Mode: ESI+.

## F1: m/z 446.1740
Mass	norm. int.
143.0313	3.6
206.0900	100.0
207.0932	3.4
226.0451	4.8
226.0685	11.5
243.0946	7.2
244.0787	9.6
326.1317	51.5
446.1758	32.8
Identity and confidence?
Unknown. tR 0.3 min.

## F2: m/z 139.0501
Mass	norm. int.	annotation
93.0447	10.7	C5H5N2+ (loss of CH2O2)
95.0603	18.1	C5H7N2+ (loss of CO2)
121.0395	82.8	C6H5N2O+ (loss of H2O)
122.0430	3.2
139.0500	100.0	precursor
What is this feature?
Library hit: Urocanic acid; C6H6N2O2; [M+H]+; OC(=O)C=Cc1c[nH]cn1. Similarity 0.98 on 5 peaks. tR 0.3 min.

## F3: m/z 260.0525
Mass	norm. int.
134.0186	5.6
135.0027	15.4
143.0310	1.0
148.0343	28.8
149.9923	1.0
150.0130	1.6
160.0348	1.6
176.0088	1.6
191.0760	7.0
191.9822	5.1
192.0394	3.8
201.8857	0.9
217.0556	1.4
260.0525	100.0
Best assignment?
Unassigned. tR 0.3 min.

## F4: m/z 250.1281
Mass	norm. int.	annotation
72.0810	17.6	C4H10N+
86.0600	8.4	C4H8NO+
87.0440	13.3	C4H7O2+
98.0600	8.2	C5H8NO+
111.0439	11.4	C6H7O2+
116.0705	6.4	C5H10NO2+
128.0705	11.6	C6H10NO2+
178.0861	9.2	C10H12NO2+ (loss of H8O4)
186.1123	6.3	C9H16NO3+ (loss of CH2O2 + H2O)
196.0966	22.2	C10H14NO3+ (loss of 3 H2O)
198.1123	5.1
214.1073	33.5	C10H16NO4+ (loss of 2 H2O)
215.1392	3.3
216.1230	5.9
232.1178	100.0	C10H18NO5+ (loss of H2O)
233.1215	4.9
250.1286	9.3	precursor
Identity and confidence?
C10H20NO6+; most likely C10H19NO6 as [M+H]+. No structure assigned. tR 0.3 min.

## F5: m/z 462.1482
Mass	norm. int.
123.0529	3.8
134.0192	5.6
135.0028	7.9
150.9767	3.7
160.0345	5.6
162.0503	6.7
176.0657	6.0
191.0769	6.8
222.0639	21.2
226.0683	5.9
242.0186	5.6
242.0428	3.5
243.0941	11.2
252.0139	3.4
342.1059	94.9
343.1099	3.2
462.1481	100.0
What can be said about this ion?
Unknown. tR 0.3 min.

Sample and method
Species: Homo sapiens
Instrument: Q Exactive
Study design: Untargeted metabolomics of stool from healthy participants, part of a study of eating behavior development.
Clinical group: healthy
Method: C18 RP-UHPLC, Q Exactive, positive mode
Extract: ethanol-water (9:1)
Material: stool
Dataset: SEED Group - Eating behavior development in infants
